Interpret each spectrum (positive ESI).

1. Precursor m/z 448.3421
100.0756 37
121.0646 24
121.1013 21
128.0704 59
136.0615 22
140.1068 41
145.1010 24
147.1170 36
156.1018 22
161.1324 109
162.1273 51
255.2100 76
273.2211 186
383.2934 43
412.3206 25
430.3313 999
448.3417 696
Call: Ion formula C27H46NO4+; adduct and structure open. Class: Steroids and steroid derivatives. Confidence 1.00. Retention 3.8 min.
Peaks:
  448.3417: C27H46NO4+ precursor
  430.3313: C27H44NO3+ (H2O lost)
  383.2934: C26H39O2+ (CH7NO2 lost)
  273.2211: C19H29O+ (C8H17NO3 lost)
  255.2100: C19H27+ (C8H19NO4 lost)
  162.1273: C11H16N+
  161.1324: C12H17+
  140.1068: C8H14NO+
  128.0704: C6H10NO2+

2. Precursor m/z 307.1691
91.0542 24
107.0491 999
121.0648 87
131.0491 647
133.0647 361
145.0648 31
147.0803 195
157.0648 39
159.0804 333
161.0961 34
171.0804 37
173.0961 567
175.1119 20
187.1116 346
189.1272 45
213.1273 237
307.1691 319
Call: Ion formula C21H23O2+; adduct and structure open. Confidence 0.98. Retention 3.8 min.
Peaks:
  307.1691: C21H23O2+ precursor
  213.1273: C15H17O+ (C6H6O lost)
  189.1272: C13H17O+ (C8H6O lost)
  187.1116: C13H15O+ (C8H8O lost)
  173.0961: C12H13O+ (C9H10O lost)
  159.0804: C11H11O+ (C10H12O lost)
  147.0803: C10H11O+ (C11H12O lost)
  133.0647: C9H9O+ (C12H14O lost)
  131.0491: C9H7O+ (C12H16O lost)
  121.0648: C8H9O+ (C13H14O lost)
  107.0491: C7H7O+

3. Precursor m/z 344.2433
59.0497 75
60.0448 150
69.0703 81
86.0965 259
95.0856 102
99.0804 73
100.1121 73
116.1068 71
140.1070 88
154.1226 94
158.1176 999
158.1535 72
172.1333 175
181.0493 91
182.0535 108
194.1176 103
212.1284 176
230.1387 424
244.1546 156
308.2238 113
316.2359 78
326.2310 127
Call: Ion formula C18H34NO5+; adduct and structure open. Confidence 0.92. Retention 3.8 min.
Peaks:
  244.1546: C12H22NO4+ (C6H12O lost)
  230.1387: C11H20NO4+ (C7H14O lost)
  212.1284: C11H18NO3+ (C7H16O2 lost)
  181.0493: C9H9O4+ (C9H25NO lost)
  172.1333: C9H18NO2+ (C9H16O3 lost)
  158.1535: C9H20NO+ (C9H14O4 lost)
  158.1176: C8H16NO2+ (C10H18O3 lost)
  154.1226: C9H16NO+ (C9H18O4 lost)
  140.1070: C8H14NO+
  116.1068: C6H14NO+
  100.1121: C6H14N+
  99.0804: C6H11O+
  95.0856: C7H11+
  86.0965: C5H12N+
  69.0703: C5H9+
  60.0448: C2H6NO+
  59.0497: C3H7O+

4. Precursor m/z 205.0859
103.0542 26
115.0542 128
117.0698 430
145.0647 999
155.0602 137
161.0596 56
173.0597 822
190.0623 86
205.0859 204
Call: Level 3: related to the [M+H-H2O]+ ion of Sinapyl alcohol, COc1cc(C=CCO)cc(OC)c1O, with +C (+12.0000 Da). That gives C12H13O3+. Retention 3.8 min.
Peaks:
  205.0859: C12H13O3+ precursor
  173.0597: C11H9O2+ (CH4O lost)
  161.0596: C10H9O2+ (C2H4O lost)
  145.0647: C10H9O+ (C2H4O2 lost)
  117.0698: C9H9+ (C3H4O3 lost)
  115.0542: C9H7+ (C3H6O3 lost)
  103.0542: C8H7+ (C4H6O3 lost)

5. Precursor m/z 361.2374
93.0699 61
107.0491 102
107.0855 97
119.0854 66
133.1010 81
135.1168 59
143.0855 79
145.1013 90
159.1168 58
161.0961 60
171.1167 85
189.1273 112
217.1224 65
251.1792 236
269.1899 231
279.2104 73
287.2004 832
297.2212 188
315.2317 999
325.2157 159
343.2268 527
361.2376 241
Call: C22H33O4+; most likely C22H32O4 as [M+H]+. No structure assigned. Confidence 0.91. Retention 3.9 min.
Structure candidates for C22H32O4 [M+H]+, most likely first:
  0.09 CC(C(=O)O)C1CCC2C3CCC4CC5CCC4(C)C3(O5)C(=O)CC12C
  0.06 CC(C(=O)O)C1CCC2C3CCC4CC(=O)CCC4(C)C3C(=O)CC12C
  0.05 CC(C(=O)O)C1CCC2C3CCC4CC(O)CCC4(C)C3=CC(=O)C12C
  0.80 other
Peaks:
  361.2376: C22H33O4+ precursor
  343.2268: C22H31O3+ (H2O lost)
  325.2157: C22H29O2+ (2 H2O lost)
  315.2317: C21H31O2+ (CH2O2 lost)
  297.2212: C21H29O+ (CH2O2 + H2O lost)
  287.2004: C19H27O2+ (C3H6O2 lost)
  279.2104: C21H27+ (CH6O4 lost)
  269.1899: C19H25O+ (C3H8O3 lost)
  251.1792: C19H23+ (C3H10O4 lost)
  217.1224: C14H17O2+ (C8H16O2 lost)
  189.1273: C13H17O+ (C9H16O3 lost)
  171.1167: C13H15+ (C9H18O4 lost)
  161.0961: C11H13O+
  159.1168: C12H15+
  143.0855: C11H11+
  135.1168: C10H15+
  119.0854: C9H11+
  107.0855: C8H11+
  107.0491: C7H7O+
  93.0699: C7H9+

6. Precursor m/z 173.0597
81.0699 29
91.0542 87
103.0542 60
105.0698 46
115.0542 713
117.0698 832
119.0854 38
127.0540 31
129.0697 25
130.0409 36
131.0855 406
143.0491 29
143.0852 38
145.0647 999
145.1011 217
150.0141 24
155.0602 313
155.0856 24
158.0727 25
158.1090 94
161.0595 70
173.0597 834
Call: Ion formula C11H9O2+; adduct and structure open. Confidence 1.00. Retention 3.9 min.
Structure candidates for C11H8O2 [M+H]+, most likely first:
  0.07 Menadione, CC1=CC(=O)c2ccccc2C1=O
  0.05 8-methylnaphthalene-1,2-dione, Cc1cccc2c1C(=O)C(=O)C=C2
  0.03 6-methylnaphthalene-1,2-dione, Cc1ccc2c(c1)C=CC(=O)C2=O
  0.85 other
Peaks:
  145.0647: C10H9O+ (CO lost)
  117.0698: C9H9+ (C2O2 lost)
  115.0542: C9H7+ (C2H2O2 lost)
  103.0542: C8H7+ (C3H2O2 lost)
  91.0542: C7H7+ (C4H2O2 lost)

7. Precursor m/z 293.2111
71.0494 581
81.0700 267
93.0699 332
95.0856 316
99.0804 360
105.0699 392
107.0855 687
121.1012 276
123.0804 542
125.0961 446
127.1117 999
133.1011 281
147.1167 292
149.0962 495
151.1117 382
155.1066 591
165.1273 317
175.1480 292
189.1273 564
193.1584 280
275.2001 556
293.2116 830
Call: Ion formula C18H29O3+; adduct and structure open. Confidence 1.00. Retention 3.9 min.
Peaks:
  293.2116: C18H29O3+ precursor
  275.2001: C18H27O2+ (H2O lost)
  193.1584: C13H21O+ (C5H8O2 lost)
  189.1273: C13H17O+ (C5H12O2 lost)
  175.1480: C13H19+ (C5H10O3 lost)
  165.1273: C11H17O+ (C7H12O2 lost)
  155.1066: C9H15O2+ (C9H14O lost)
  151.1117: C10H15O+ (C8H14O2 lost)
  149.0962: C10H13O+ (C8H16O2 lost)
  127.1117: C8H15O+ (C10H14O2 lost)
  125.0961: C8H13O+ (C10H16O2 lost)
  123.0804: C8H11O+ (C10H18O2 lost)
  107.0855: C8H11+ (C10H18O3 lost)
  105.0699: C8H9+ (C10H20O3 lost)
  99.0804: C6H11O+ (C12H18O2 lost)
  95.0856: C7H11+ (C11H18O3 lost)
  93.0699: C7H9+
  81.0700: C6H9+
  71.0494: C4H7O+

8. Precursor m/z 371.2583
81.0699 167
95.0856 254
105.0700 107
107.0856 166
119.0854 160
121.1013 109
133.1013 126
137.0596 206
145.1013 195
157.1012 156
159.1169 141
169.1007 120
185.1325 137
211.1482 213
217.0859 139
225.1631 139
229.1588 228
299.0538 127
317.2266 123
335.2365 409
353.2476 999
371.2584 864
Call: Ion formula C24H35O3+; adduct and structure open. Class: Steroids and steroid derivatives. Confidence 1.00. Retention 3.9 min.
Peaks:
  371.2584: C24H35O3+ precursor
  353.2476: C24H33O2+ (H2O lost)
  335.2365: C24H31O+ (2 H2O lost)
  317.2266: C24H29+ (3 H2O lost)
  229.1588: C16H21O+ (C8H14O2 lost)
  225.1631: C17H21+ (C7H14O3 lost)
  217.0859: C13H13O3+ (C11H22 lost)
  211.1482: C16H19+ (C8H16O3 lost)
  185.1325: C14H17+ (C10H18O3 lost)
  169.1007: C13H13+
  159.1169: C12H15+
  157.1012: C12H13+
  137.0596: C8H9O2+
  119.0854: C9H11+
  107.0856: C8H11+
  105.0700: C8H9+
  95.0856: C7H11+
  81.0699: C6H9+

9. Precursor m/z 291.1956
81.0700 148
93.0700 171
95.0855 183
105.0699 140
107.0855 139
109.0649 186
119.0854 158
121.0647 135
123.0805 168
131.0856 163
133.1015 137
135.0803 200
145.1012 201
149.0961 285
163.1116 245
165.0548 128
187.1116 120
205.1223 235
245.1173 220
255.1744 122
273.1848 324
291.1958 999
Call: Ion formula C18H27O3+; adduct and structure open. Confidence 1.00. Retention 3.9 min.
Peaks:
  291.1958: C18H27O3+ precursor
  273.1848: C18H25O2+ (H2O lost)
  255.1744: C18H23O+ (2 H2O lost)
  205.1223: C13H17O2+ (C5H10O lost)
  187.1116: C13H15O+ (C5H12O2 lost)
  165.0548: C9H9O3+ (C9H18 lost)
  163.1116: C11H15O+ (C7H12O2 lost)
  149.0961: C10H13O+ (C8H14O2 lost)
  135.0803: C9H11O+ (C9H16O2 lost)
  131.0856: C10H11+ (C8H16O3 lost)
  123.0805: C8H11O+ (C10H16O2 lost)
  121.0647: C8H9O+ (C10H18O2 lost)
  119.0854: C9H11+ (C9H16O3 lost)
  109.0649: C7H9O+ (C11H18O2 lost)
  107.0855: C8H11+ (C10H16O3 lost)
  105.0699: C8H9+ (C10H18O3 lost)
  95.0855: C7H11+ (C11H16O3 lost)
  93.0700: C7H9+ (C11H18O3 lost)
  81.0700: C6H9+

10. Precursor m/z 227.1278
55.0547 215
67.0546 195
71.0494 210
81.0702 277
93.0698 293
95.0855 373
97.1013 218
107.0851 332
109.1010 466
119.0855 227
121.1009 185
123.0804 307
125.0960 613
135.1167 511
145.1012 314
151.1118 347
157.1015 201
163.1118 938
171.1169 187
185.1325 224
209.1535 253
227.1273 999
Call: C12H19O4+; most likely C12H18O4 as [M+H]+. No structure assigned. Confidence 0.92. Retention 3.9 min.
Peaks:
  227.1273: C12H19O4+ precursor
  163.1118: C11H15O+ (CH2O2 + H2O lost)
  151.1118: C10H15O+ (C2H4O3 lost)
  135.1167: C10H15+ (C2H4O4 lost)
  125.0960: C8H13O+ (C4H6O3 lost)
  123.0804: C8H11O+ (C4H8O3 lost)
  119.0855: C9H11+ (C3H8O4 lost)
  109.1010: C8H13+ (C4H6O4 lost)
  107.0851: C8H11+ (C4H8O4 lost)
  97.1013: C7H13+ (C5H6O4 lost)
  95.0855: C7H11+ (C5H8O4 lost)
  93.0698: C7H9+ (C5H10O4 lost)
  81.0702: C6H9+ (C6H10O4 lost)
  71.0494: C4H7O+ (C8H12O3 lost)
  67.0546: C5H7+ (C7H12O4 lost)
  55.0547: C4H7+ (C8H12O4 lost)

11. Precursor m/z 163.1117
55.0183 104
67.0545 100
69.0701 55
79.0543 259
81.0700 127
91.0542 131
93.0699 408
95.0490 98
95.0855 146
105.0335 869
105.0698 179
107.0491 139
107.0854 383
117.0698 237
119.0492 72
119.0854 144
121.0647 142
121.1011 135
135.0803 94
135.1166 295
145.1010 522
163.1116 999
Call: Ion formula C11H15O+; adduct and structure open. Confidence 1.00. Retention 3.9 min.
Peaks:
  163.1116: C11H15O+ precursor
  135.1166: C10H15+ (CO lost)
  135.0803: C9H11O+ (C2H4 lost)
  121.0647: C8H9O+ (C3H6 lost)
  119.0854: C9H11+ (C2H4O lost)
  119.0492: C8H7O+ (C3H8 lost)
  117.0698: C9H9+ (C2H6O lost)
  107.0854: C8H11+ (C3H4O lost)
  107.0491: C7H7O+ (C4H8 lost)
  105.0698: C8H9+ (C3H6O lost)
  105.0335: C7H5O+ (C4H10 lost)
  95.0855: C7H11+ (C4H4O lost)
  95.0490: C6H7O+ (C5H8 lost)
  93.0699: C7H9+ (C4H6O lost)
  91.0542: C7H7+ (C4H8O lost)
  81.0700: C6H9+ (C5H6O lost)
  79.0543: C6H7+ (C5H8O lost)
  69.0701: C5H9+ (C6H6O lost)
  67.0545: C5H7+ (C6H8O lost)
  55.0183: C3H3O+ (C8H12 lost)

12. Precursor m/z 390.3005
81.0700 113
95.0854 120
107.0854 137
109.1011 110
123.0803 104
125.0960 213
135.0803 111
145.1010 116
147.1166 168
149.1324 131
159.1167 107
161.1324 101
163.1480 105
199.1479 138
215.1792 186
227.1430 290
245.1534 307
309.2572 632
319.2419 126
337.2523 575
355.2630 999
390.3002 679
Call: Tentative composition C24H40NO3+. Confidence 0.80. Retention 3.9 min.
Peaks:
  390.3002: C24H40NO3+ precursor
  355.2630: C24H35O2+ (H2O + NH3 lost)
  337.2523: C24H33O+ (2 H2O + NH3 lost)
  319.2419: C24H31+ (H9NO3 lost)
  309.2572: C23H33+ (CH7NO3 lost)
  245.1534: C16H21O2+ (C8H19NO lost)
  215.1792: C16H23+ (C8H17NO3 lost)
  199.1479: C15H19+ (C9H21NO3 lost)
  163.1480: C12H19+
  161.1324: C12H17+
  159.1167: C12H15+
  149.1324: C11H17+
  135.0803: C9H11O+
  125.0960: C8H13O+
  123.0803: C8H11O+
  109.1011: C8H13+
  107.0854: C8H11+
  95.0854: C7H11+
  81.0700: C6H9+

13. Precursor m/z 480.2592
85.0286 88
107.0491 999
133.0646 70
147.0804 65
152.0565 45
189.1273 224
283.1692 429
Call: 2-[1,7-bis(4-hydroxyphenyl)heptan-3-yloxy]-6-(hydroxymethyl)oxane-3,4,5-triol, C25H34O8, [M+NH4]+, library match (level 2). SMILES OCC1OC(OC(CCCCc2ccc(O)cc2)CCc2ccc(O)cc2)C(O)C(O)C1O A positional isomer or stereoisomer could give the same spectrum. Retention 4.0 min.
Peaks:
  283.1692: C19H23O2+ (C6H15NO6 lost)
  189.1273: C13H17O+
  147.0804: C10H11O+
  133.0646: C9H9O+
  107.0491: C7H7O+
  85.0286: C4H5O2+

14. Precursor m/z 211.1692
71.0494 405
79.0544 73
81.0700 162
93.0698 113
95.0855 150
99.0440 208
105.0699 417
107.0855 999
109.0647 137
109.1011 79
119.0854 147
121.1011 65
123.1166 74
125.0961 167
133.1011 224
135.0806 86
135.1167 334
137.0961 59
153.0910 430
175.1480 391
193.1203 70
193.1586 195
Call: C13H23O2+; most likely C13H22O2 as [M+H]+. No structure assigned. Confidence 0.91. Retention 4.0 min.
Structure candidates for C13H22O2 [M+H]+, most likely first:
  0.09 CC(=O)CCC=C(C)CCC(=O)C(C)C (in silico)
  0.07 C=C1CCC(O)C(C)(C)C1CCC(C)=O
  0.04 4-(4-hydroxy-2,6,6-trimethylcyclohexen-1-yl)butan-2-one, CC(=O)CCC1=C(C)CC(O)CC1(C)C
  0.80 other
Peaks:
  193.1586: C13H21O+ (H2O lost)
  175.1480: C13H19+ (2 H2O lost)
  153.0910: C9H13O2+ (C4H10 lost)
  137.0961: C9H13O+ (C4H10O lost)
  135.1167: C10H15+ (C3H8O2 lost)
  125.0961: C8H13O+ (C5H10O lost)
  123.1166: C9H15+ (C4H8O2 lost)
  109.1011: C8H13+ (C5H10O2 lost)
  109.0647: C7H9O+ (C6H14O lost)
  107.0855: C8H11+ (C5H12O2 lost)
  105.0699: C8H9+ (C5H14O2 lost)
  99.0440: C5H7O2+ (C8H16 lost)
  95.0855: C7H11+ (C6H12O2 lost)
  93.0698: C7H9+ (C6H14O2 lost)
  81.0700: C6H9+ (C7H14O2 lost)
  79.0544: C6H7+ (C7H16O2 lost)
  71.0494: C4H7O+ (C9H16O lost)

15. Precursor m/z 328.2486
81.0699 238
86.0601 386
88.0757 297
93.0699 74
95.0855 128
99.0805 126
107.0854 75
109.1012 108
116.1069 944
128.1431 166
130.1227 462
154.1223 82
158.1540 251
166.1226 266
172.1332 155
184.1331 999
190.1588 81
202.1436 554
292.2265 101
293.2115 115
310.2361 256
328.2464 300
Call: Ion formula C18H34NO4+; adduct and structure open. Confidence 0.99. Retention 4.0 min.
Peaks:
  328.2464: C18H34NO4+ precursor
  293.2115: C18H29O3+ (H2O + NH3 lost)
  292.2265: C18H30NO2+ (2 H2O lost)
  202.1436: C10H20NO3+ (C8H14O lost)
  184.1331: C10H18NO2+ (C8H16O2 lost)
  172.1332: C9H18NO2+ (C9H16O2 lost)
  166.1226: C10H16NO+ (C8H18O3 lost)
  158.1540: C9H20NO+ (C9H14O3 lost)
  154.1223: C9H16NO+ (C9H18O3 lost)
  130.1227: C7H16NO+ (C11H18O3 lost)
  128.1431: C8H18N+
  116.1069: C6H14NO+
  109.1012: C8H13+
  107.0854: C8H11+
  99.0805: C6H11O+
  95.0855: C7H11+
  93.0699: C7H9+
  88.0757: C4H10NO+
  86.0601: C4H8NO+
  81.0699: C6H9+

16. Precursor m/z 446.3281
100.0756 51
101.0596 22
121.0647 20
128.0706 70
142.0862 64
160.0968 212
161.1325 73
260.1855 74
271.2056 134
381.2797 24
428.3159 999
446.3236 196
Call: Ion formula C27H44NO4+; adduct and structure open. Confidence 1.00. Retention 4.0 min.
Peaks:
  446.3236: C27H44NO4+ precursor
  428.3159: C27H42NO3+ (H2O lost)
  271.2056: C19H27O+ (C8H17NO3 lost)
  260.1855: C13H26NO4+ (C14H18 lost)
  161.1325: C12H17+
  160.0968: C7H14NO3+
  142.0862: C7H12NO2+
  128.0706: C6H10NO2+
  100.0756: C5H10NO+

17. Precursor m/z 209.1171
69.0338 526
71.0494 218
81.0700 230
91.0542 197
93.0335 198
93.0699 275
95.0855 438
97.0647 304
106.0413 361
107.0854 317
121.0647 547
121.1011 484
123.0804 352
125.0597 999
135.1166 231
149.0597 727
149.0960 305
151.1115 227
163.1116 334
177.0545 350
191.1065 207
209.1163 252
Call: Ion formula C12H17O3+; adduct and structure open. Confidence 0.99. Retention 4.0 min.
Peaks:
  209.1163: C12H17O3+ precursor
  191.1065: C12H15O2+ (H2O lost)
  163.1116: C11H15O+ (CH2O2 lost)
  151.1115: C10H15O+ (C2H2O2 lost)
  149.0960: C10H13O+ (C2H4O2 lost)
  149.0597: C9H9O2+ (C3H8O lost)
  135.1166: C10H15+ (C2H2O3 lost)
  125.0597: C7H9O2+ (C5H8O lost)
  123.0804: C8H11O+ (C4H6O2 lost)
  121.0647: C8H9O+ (C4H8O2 lost)
  107.0854: C8H11+ (C4H6O3 lost)
  106.0413: C7H6O+•
  97.0647: C6H9O+ (C6H8O2 lost)
  95.0855: C7H11+ (C5H6O3 lost)
  93.0699: C7H9+ (C5H8O3 lost)
  93.0335: C6H5O+ (C6H12O2 lost)
  91.0542: C7H7+ (C5H10O3 lost)
  81.0700: C6H9+ (C6H8O3 lost)
  71.0494: C4H7O+ (C8H10O2 lost)
  69.0338: C4H5O+ (C8H12O2 lost)

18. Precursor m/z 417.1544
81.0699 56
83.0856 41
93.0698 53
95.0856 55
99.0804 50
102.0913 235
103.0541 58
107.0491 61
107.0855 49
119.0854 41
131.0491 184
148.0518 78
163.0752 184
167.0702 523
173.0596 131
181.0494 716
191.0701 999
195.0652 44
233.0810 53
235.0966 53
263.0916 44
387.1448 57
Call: Tentative composition C22H25O8+. Confidence 0.62. Retention 4.1 min.
Peaks:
  387.1448: C21H23O7+ (CH2O lost)
  263.0916: C14H15O5+ (C8H10O3 lost)
  235.0966: C13H15O4+ (C9H10O4 lost)
  233.0810: C13H13O4+ (C9H12O4 lost)
  195.0652: C10H11O4+
  191.0701: C11H11O3+
  181.0494: C9H9O4+
  173.0596: C11H9O2+
  167.0702: C9H11O3+
  163.0752: C10H11O2+
  131.0491: C9H7O+
  119.0854: C9H11+
  107.0855: C8H11+
  107.0491: C7H7O+
  103.0541: C8H7+
  99.0804: C6H11O+
  95.0856: C7H11+
  93.0698: C7H9+
  83.0856: C6H11+
  81.0699: C6H9+

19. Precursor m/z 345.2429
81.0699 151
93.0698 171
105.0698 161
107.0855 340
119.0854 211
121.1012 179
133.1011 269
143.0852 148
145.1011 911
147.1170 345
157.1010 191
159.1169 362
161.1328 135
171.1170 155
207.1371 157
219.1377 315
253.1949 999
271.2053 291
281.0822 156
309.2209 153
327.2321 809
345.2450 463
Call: Ion formula C22H33O3+; adduct and structure open. Confidence 1.00. Retention 4.1 min.
Peaks:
  345.2450: C22H33O3+ precursor
  327.2321: C22H31O2+ (H2O lost)
  309.2209: C22H29O+ (2 H2O lost)
  271.2053: C19H27O+ (C3H6O2 lost)
  253.1949: C19H25+ (C3H8O3 lost)
  219.1377: C14H19O2+ (C8H14O lost)
  207.1371: C13H19O2+ (C9H14O lost)
  171.1170: C13H15+ (C9H18O3 lost)
  161.1328: C12H17+ (C10H16O3 lost)
  159.1169: C12H15+ (C10H18O3 lost)
  157.1010: C12H13+ (C10H20O3 lost)
  143.0852: C11H11+
  119.0854: C9H11+
  107.0855: C8H11+
  105.0698: C8H9+
  93.0698: C7H9+
  81.0699: C6H9+

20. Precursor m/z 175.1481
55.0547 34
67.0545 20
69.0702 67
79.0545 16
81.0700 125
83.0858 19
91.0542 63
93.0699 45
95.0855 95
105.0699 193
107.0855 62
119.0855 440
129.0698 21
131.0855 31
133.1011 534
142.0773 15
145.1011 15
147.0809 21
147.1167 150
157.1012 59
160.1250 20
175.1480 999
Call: Ion formula C13H19+; adduct and structure open. Confidence 1.00. Retention 4.1 min.
Peaks:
  175.1480: C13H19+ precursor
  131.0855: C10H11+ (C3H8 lost)
  119.0855: C9H11+ (C4H8 lost)
  107.0855: C8H11+ (C5H8 lost)
  105.0699: C8H9+ (C5H10 lost)
  95.0855: C7H11+ (C6H8 lost)
  93.0699: C7H9+ (C6H10 lost)
  91.0542: C7H7+ (C6H12 lost)
  81.0700: C6H9+ (C7H10 lost)
  69.0702: C5H9+ (C8H10 lost)
  55.0547: C4H7+ (C9H12 lost)

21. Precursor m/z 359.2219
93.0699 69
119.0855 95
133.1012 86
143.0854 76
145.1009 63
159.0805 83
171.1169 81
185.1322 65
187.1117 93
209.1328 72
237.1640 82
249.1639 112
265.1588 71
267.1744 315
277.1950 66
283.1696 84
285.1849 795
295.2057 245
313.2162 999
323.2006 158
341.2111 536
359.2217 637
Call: Ion formula C22H31O4+; adduct and structure open. Confidence 1.00. Retention 4.1 min.
Peaks:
  359.2217: C22H31O4+ precursor
  341.2111: C22H29O3+ (H2O lost)
  323.2006: C22H27O2+ (2 H2O lost)
  313.2162: C21H29O2+ (CH2O2 lost)
  295.2057: C21H27O+ (CH2O2 + H2O lost)
  285.1849: C19H25O2+ (C3H6O2 lost)
  283.1696: C19H23O2+ (C3H8O2 lost)
  277.1950: C21H25+ (CH6O4 lost)
  267.1744: C19H23O+ (C3H8O3 lost)
  265.1588: C19H21O+ (C3H10O3 lost)
  249.1639: C19H21+ (C3H10O4 lost)
  237.1640: C18H21+ (C4H10O4 lost)
  209.1328: C16H17+ (C6H14O4 lost)
  187.1117: C13H15O+ (C9H16O3 lost)
  185.1322: C14H17+ (C8H14O4 lost)
  171.1169: C13H15+ (C9H16O4 lost)
  159.0805: C11H11O+
  143.0854: C11H11+
  119.0855: C9H11+
  93.0699: C7H9+

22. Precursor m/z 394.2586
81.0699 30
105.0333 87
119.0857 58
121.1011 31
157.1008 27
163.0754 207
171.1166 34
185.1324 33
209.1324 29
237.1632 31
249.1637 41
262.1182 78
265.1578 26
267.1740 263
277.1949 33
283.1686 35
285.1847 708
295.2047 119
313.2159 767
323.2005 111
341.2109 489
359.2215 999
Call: Ion formula C22H36NO5+; adduct and structure open. Confidence 1.00. Retention 4.1 min.
Peaks:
  359.2215: C22H31O4+ (H2O + NH3 lost)
  341.2109: C22H29O3+ (2 H2O + NH3 lost)
  323.2005: C22H27O2+ (H9NO3 lost)
  313.2159: C21H29O2+ (CH7NO3 lost)
  295.2047: C21H27O+ (CH9NO4 lost)
  285.1847: C19H25O2+ (C3H11NO3 lost)
  267.1740: C19H23O+ (C3H13NO4 lost)
  249.1637: C19H21+ (C3H15NO5 lost)
  163.0754: C10H11O2+
  119.0857: C9H11+
  105.0333: C7H5O+

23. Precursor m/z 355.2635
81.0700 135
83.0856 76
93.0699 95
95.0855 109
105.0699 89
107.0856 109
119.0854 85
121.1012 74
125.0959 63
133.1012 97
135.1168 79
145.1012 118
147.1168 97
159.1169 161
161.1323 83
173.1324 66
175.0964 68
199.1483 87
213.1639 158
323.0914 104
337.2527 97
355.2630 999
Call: Ion formula C24H35O2+; adduct and structure open. Confidence 1.00. Retention 4.1 min.
Structure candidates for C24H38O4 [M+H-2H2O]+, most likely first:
  0.33 Apocholic acid, CC(CCC(=O)O)C1CCC2=C3CCC4CC(O)CCC4(C)C3CC(O)C21C
  0.11 CC(CCC(=O)O)C1CCC2C3C(O)CC4CCC=CC4(C)C3CC(O)C12C
  0.56 other
Peaks:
  355.2630: C24H35O2+ precursor
  337.2527: C24H33O+ (H2O lost)
  213.1639: C16H21+ (C8H14O2 lost)
  199.1483: C15H19+ (C9H16O2 lost)
  173.1324: C13H17+ (C11H18O2 lost)
  161.1323: C12H17+ (C12H18O2 lost)
  159.1169: C12H15+ (C12H20O2 lost)
  135.1168: C10H15+
  125.0959: C8H13O+
  119.0854: C9H11+
  107.0856: C8H11+
  105.0699: C8H9+
  95.0855: C7H11+
  93.0699: C7H9+
  83.0856: C6H11+
  81.0700: C6H9+

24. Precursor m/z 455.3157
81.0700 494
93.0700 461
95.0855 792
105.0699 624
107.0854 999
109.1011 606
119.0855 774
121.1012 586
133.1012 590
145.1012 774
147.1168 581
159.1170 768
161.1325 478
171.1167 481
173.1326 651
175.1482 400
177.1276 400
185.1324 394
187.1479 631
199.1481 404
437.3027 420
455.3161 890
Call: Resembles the [M+H-H2O]+ spectrum of enoxolone (CC1(C(=O)O)CCC2(C)CCC3(C)C(=CC(=O)C4C5(C)CCC(O)C(C)(C)C5CCC43C)C2C1, m/z 453.3363); the precursor differs by +O -CH2. Ion formula C29H43O4+. Treat the relationship as a lead only. Retention 4.1 min.
Peaks:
  455.3161: C29H43O4+ precursor
  199.1481: C15H19+
  187.1479: C14H19+
  185.1324: C14H17+
  177.1276: C12H17O+
  175.1482: C13H19+
  173.1326: C13H17+
  171.1167: C13H15+
  161.1325: C12H17+
  159.1170: C12H15+
  119.0855: C9H11+
  109.1011: C8H13+
  107.0854: C8H11+
  105.0699: C8H9+
  95.0855: C7H11+
  93.0700: C7H9+
  81.0700: C6H9+

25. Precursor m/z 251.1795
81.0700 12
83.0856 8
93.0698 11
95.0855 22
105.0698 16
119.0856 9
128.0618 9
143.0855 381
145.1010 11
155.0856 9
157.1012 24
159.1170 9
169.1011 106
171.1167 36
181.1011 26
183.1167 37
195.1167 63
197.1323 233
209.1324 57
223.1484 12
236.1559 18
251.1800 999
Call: Ion formula C19H23+; adduct and structure open. Confidence 0.98. Retention 4.1 min.
Peaks:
  251.1800: C19H23+ precursor
  209.1324: C16H17+ (C3H6 lost)
  197.1323: C15H17+ (C4H6 lost)
  195.1167: C15H15+ (C4H8 lost)
  183.1167: C14H15+ (C5H8 lost)
  181.1011: C14H13+ (C5H10 lost)
  171.1167: C13H15+ (C6H8 lost)
  169.1011: C13H13+ (C6H10 lost)
  157.1012: C12H13+ (C7H10 lost)
  143.0855: C11H11+ (C8H12 lost)
  105.0698: C8H9+ (C11H14 lost)
  95.0855: C7H11+ (C12H12 lost)

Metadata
Source given for the study: environmental samples
Instrument: Q Exactive
Preparation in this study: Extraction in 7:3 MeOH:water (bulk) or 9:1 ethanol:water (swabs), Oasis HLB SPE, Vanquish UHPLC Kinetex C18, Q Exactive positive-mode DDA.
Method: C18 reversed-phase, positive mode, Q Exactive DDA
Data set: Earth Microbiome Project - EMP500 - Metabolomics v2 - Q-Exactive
